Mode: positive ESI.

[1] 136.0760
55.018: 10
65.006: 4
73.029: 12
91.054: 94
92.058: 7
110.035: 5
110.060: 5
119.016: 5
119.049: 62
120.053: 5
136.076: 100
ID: Composition C8H10NO+; not identified further. May be an in-source fragment. Elutes at 0.3 min.
Peak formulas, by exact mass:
  55.018 = C3H3O+ (C5H7N lost)
  91.054 = C7H7+ (CH3NO lost)
  110.060 = C6H8NO+ (C2H2 lost)
  119.049 = C8H7O+ (NH3 lost)
  136.076 = C8H10NO+ precursor

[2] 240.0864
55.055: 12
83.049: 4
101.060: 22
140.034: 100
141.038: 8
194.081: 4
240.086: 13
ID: C11H14NO5+; most likely C11H13NO5 as [M+H]+. No structure assigned. Likely class: Pyridines and derivatives. Elutes at 0.4 min.
Peak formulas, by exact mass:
  55.055 = C4H7+ (C7H7NO5 lost)
  83.049 = C5H7O+ (C6H7NO4 lost)
  101.060 = C5H9O2+ (C6H5NO3 lost)
  140.034 = C6H6NO3+ (C5H8O2 lost)
  194.081 = C10H12NO3+ (CH2O2 lost)
  240.086 = C11H14NO5+ precursor

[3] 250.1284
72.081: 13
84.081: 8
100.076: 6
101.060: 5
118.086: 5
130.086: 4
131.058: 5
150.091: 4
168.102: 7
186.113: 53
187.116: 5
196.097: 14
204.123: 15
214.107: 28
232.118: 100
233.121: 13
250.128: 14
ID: C10H20NO6+; most likely C10H19NO6 as [M+H]+. No structure assigned. Likely class: Carboxylic acids and derivatives. Elutes at 0.3 min.
Ranked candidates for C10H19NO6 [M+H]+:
  CC(C)C(NCC1(O)OCC(O)C1O)C(=O)O (in silico): 0.14
  CC(C)C(NCC(=O)C(O)C(O)CO)C(=O)O: 0.13
  O=C(O)CCCCNCC1(O)OCC(O)C1O: 0.04
  something else: 0.69
Peak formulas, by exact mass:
  72.081 = C4H10N+ (C6H10O6 lost)
  84.081 = C5H10N+ (C5H10O6 lost)
  100.076 = C5H10NO+ (C5H10O5 lost)
  101.060 = C5H9O2+ (C5H11NO4 lost)
  118.086 = C5H12NO2+ (C5H8O4 lost)
  130.086 = C6H12NO2+ (C4H8O4 lost)
  150.091 = C9H12NO+ (CH8O5 lost)
  168.102 = C9H14NO2+ (CH6O4 lost)
  186.113 = C9H16NO3+ (CH2O2 + H2O lost)
  196.097 = C10H14NO3+ (3 H2O lost)
  204.123 = C9H18NO4+ (CH2O2 lost)
  214.107 = C10H16NO4+ (2 H2O lost)
  232.118 = C10H18NO5+ (H2O lost)
  250.128 = C10H20NO6+ precursor

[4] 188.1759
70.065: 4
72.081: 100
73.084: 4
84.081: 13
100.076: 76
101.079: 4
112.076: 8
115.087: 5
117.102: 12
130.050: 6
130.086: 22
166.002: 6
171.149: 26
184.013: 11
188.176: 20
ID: Neutral formula C9H21N3O ([M+H]+); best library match N1-Acetylspermidine, SMILES CC(=O)NCCCNCCCCN. (Carboximidic acids and derivatives). Elutes at 0.3 min.
Peak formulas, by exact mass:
  70.065 = C4H8N+ (C5H14N2O lost)
  72.081 = C4H10N+ from *CCCCN
  84.081 = C5H10N+ (C4H12N2O lost)
  100.076 = C5H10NO+ from *CCCNC(C)=O
  117.102 = C5H13N2O+ from *NCCCNC(C)=O
  171.149 = C9H19N2O+ (NH3 lost)
  188.176 = C9H22N3O+ precursor

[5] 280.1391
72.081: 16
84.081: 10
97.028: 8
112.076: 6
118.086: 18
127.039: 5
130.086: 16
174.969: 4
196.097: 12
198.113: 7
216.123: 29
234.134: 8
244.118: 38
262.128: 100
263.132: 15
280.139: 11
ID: C11H22NO7+; most likely C11H21NO7 as [M+H]+. No structure assigned. Likely class: Carboxylic acids and derivatives. Elutes at 0.3 min.
Ranked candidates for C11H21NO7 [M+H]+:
  N-(1-Deoxy-1-fructosyl)valine, CC(C)C(NCC1(O)OC(CO)C(O)C1O)C(=O)O: 0.16
  CC(C)C(NCC(=O)C(O)C(O)C(O)CO)C(=O)O: 0.08
  N-(1-deoxy-fructopyranos-1-yl)-valine betaine, CC(C)C(NCC1(O)OCC(O)C(O)C1O)C(=O)O: 0.07
  something else: 0.69
Peak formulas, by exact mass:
  72.081 = C4H10N+
  84.081 = C5H10N+ (C6H12O7 lost)
  97.028 = C5H5O2+ (C6H17NO5 lost)
  112.076 = C6H10NO+ (C5H12O6 lost)
  118.086 = C5H12NO2+ (C6H10O5 lost)
  127.039 = C6H7O3+ (C5H15NO4 lost)
  130.086 = C6H12NO2+ (C5H10O5 lost)
  196.097 = C10H14NO3+ (CH8O4 lost)
  198.113 = C10H16NO3+ (CH6O4 lost)
  216.123 = C10H18NO4+ (CH2O2 + H2O lost)
  234.134 = C10H20NO5+ (CH2O2 lost)
  244.118 = C11H18NO5+ (2 H2O lost)
  262.128 = C11H20NO6+ (H2O lost)
  280.139 = C11H22NO7+ precursor

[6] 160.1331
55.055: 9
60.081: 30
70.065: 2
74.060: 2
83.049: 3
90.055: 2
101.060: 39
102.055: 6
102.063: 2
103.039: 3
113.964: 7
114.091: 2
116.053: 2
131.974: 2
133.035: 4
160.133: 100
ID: Composition C8H18NO2+; not identified further. Elutes at 0.3 min.
Peak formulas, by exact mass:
  55.055 = C4H7+ (C4H11NO2 lost)
  60.081 = C3H10N+ (C5H8O2 lost)
  70.065 = C4H8N+ (C4H10O2 lost)
  74.060 = C3H8NO+ (C5H10O lost)
  83.049 = C5H7O+ (C3H11NO lost)
  90.055 = C3H8NO2+ (C5H10 lost)
  101.060 = C5H9O2+ (C3H9N lost)
  102.055 = C4H8NO2+ (C4H10 lost)
  114.091 = C6H12NO+ (C2H6O lost)
  160.133 = C8H18NO2+ precursor

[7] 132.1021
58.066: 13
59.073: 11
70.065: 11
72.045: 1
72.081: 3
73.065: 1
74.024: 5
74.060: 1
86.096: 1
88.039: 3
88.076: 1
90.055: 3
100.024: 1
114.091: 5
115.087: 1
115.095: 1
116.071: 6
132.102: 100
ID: C6H14NO2+; most likely C6H13NO2 as [M+H]+. No structure assigned. Elutes at 0.3 min.
Ranked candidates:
  Leucine, CC(C)CC(N)C(=O)O as [M+H]+: 0.06
  Alanine betaine, CC(C(=O)[O-])[N+](C)(C)C as [M+H]+: 0.04
  2-hydroxy-4,4-dimethylmorpholin-4-ium, C[N+]1(C)CCOC(O)C1 as [M]+: 0.03
  something else: 0.87
Peak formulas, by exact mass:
  58.066 = C3H8N+ (C3H6O2 lost)
  70.065 = C4H8N+ (C2H6O2 lost)
  72.045 = C3H6NO+ (C3H8O lost)
  72.081 = C4H10N+ (C2H4O2 lost)
  73.065 = C4H9O+ (C2H5NO lost)
  74.024 = C2H4NO2+ (C4H10 lost)
  74.060 = C3H8NO+ (C3H6O lost)
  86.096 = C5H12N+ (CH2O2 lost)
  88.039 = C3H6NO2+ (C3H8 lost)
  88.076 = C4H10NO+ (C2H4O lost)
  90.055 = C3H8NO2+ (C3H6 lost)
  114.091 = C6H12NO+ (H2O lost)
  116.071 = C5H10NO2+ (CH4 lost)
  132.102 = C6H14NO2+ precursor

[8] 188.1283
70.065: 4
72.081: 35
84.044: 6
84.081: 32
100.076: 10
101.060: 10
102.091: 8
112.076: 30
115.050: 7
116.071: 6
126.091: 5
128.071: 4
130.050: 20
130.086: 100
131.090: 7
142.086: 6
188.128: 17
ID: C9H18NO3+; most likely C9H17NO3 as [M+H]+. No structure assigned. Elutes at 0.3 min.
Peak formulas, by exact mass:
  70.065 = C4H8N+ (C5H10O3 lost)
  72.081 = C4H10N+ (C5H8O3 lost)
  84.044 = C4H6NO+ (C5H12O2 lost)
  84.081 = C5H10N+ (C4H8O3 lost)
  100.076 = C5H10NO+ (C4H8O2 lost)
  101.060 = C5H9O2+ (C4H9NO lost)
  102.091 = C5H12NO+ (C4H6O2 lost)
  112.076 = C6H10NO+ (C3H8O2 lost)
  116.071 = C5H10NO2+ (C4H8O lost)
  126.091 = C7H12NO+ (C2H6O2 lost)
  128.071 = C6H10NO2+ (C3H8O lost)
  130.050 = C5H8NO3+ (C4H10 lost)
  130.086 = C6H12NO2+ (C3H6O lost)
  142.086 = C7H12NO2+ (C2H6O lost)
  188.128 = C9H18NO3+ precursor

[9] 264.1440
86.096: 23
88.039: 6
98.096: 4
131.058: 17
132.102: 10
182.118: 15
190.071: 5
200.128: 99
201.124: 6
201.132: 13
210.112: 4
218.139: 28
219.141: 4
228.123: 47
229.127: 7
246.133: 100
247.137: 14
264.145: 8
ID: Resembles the [M+H]+ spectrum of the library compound (CC(C)CC(NC(C=O)C(O)C(O)C(O)CO)C(=O)O, m/z 294.1547); the precursor differs by -CH2O. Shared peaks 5, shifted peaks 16. Formula C11H21NO6, [M+H]+. The formula is firmer than the structure. Elutes at 0.4 min.
Peak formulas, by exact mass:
  86.096 = C5H12N+ (C6H10O6 lost)
  88.039 = C3H6NO2+ (C8H16O4 lost)
  98.096 = C6H12N+ (C5H10O6 lost)
  132.102 = C6H14NO2+ (C5H8O4 lost)
  182.118 = C10H16NO2+ (CH6O4 lost)
  190.071 = C7H12NO5+ (C4H10O lost)
  200.128 = C10H18NO3+ (CH2O2 + H2O lost)
  210.112 = C11H16NO3+ (3 H2O lost)
  218.139 = C10H20NO4+ (CH2O2 lost)
  228.123 = C11H18NO4+ (2 H2O lost)
  246.133 = C11H20NO5+ (H2O lost)
  264.145 = C11H22NO6+ precursor

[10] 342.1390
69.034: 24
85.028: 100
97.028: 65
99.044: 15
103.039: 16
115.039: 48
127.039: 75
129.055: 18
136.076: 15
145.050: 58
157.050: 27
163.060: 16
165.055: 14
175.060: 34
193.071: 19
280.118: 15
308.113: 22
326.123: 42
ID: C12H24NO10+; most likely C12H20O10 as [M+NH4]+. No structure assigned. Elutes at 0.3 min.
Peak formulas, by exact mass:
  69.034 = C4H5O+
  85.028 = C4H5O2+
  97.028 = C5H5O2+
  99.044 = C5H7O2+
  103.039 = C4H7O3+
  115.039 = C5H7O3+
  127.039 = C6H7O3+
  129.055 = C6H9O3+
  145.050 = C6H9O4+ (C6H15NO6 lost)
  157.050 = C7H9O4+ (C5H15NO6 lost)
  163.060 = C6H11O5+ (C6H13NO5 lost)
  165.055 = C9H9O3+ (C3H15NO7 lost)
  175.060 = C7H11O5+ (C5H13NO5 lost)
  193.071 = C7H13O6+ (C5H11NO4 lost)

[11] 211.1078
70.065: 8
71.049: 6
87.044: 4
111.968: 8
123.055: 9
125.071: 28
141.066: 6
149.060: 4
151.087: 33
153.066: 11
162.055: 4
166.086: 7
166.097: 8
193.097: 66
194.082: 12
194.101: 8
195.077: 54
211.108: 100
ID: Composition C10H15N2O3+; not identified further. Elutes at 0.4 min.
Peak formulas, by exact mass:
  70.065 = C4H8N+ (C6H7NO3 lost)
  71.049 = C4H7O+ (C6H8N2O2 lost)
  87.044 = C4H7O2+ (C6H8N2O lost)
  123.055 = C6H7N2O+ (C4H8O2 lost)
  125.071 = C6H9N2O+ (C4H6O2 lost)
  141.066 = C6H9N2O2+ (C4H6O lost)
  149.060 = C9H9O2+ (CH6N2O lost)
  151.087 = C8H11N2O+ (C2H4O2 lost)
  153.066 = C7H9N2O2+ (C3H6O lost)
  162.055 = C9H8NO2+ (CH7NO lost)
  166.086 = C9H12NO2+ (CH3NO lost)
  193.097 = C10H13N2O2+ (H2O lost)
  194.082 = C10H12NO3+ (NH3 lost)
  195.077 = C9H11N2O3+ (CH4 lost)
  211.108 = C10H15N2O3+ precursor

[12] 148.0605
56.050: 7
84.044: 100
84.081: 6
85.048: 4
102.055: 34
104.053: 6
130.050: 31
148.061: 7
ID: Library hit: glutamic acid; C5H9NO4; [M+H]+; NC(CCC(=O)O)C(=O)O. Belongs to Carboxylic acids and derivatives. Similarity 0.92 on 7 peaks. Elutes at 0.3 min.
Peak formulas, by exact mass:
  56.050 = C3H6N+ (C2H4O4 lost)
  84.044 = C4H6NO+ (CH2O2 + H2O lost)
  102.055 = C4H8NO2+ (CH2O2 lost)
  130.050 = C5H8NO3+ (H2O lost)
  148.061 = C5H10NO4+ precursor

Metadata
Organism or sample type: Homo sapiens
MS platform: Q Exactive
Preparation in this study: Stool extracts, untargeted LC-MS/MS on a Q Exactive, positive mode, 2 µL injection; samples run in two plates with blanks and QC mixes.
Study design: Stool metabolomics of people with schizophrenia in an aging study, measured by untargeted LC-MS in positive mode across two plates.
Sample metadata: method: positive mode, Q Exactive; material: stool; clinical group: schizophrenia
Study: Schizophrenia and aging study
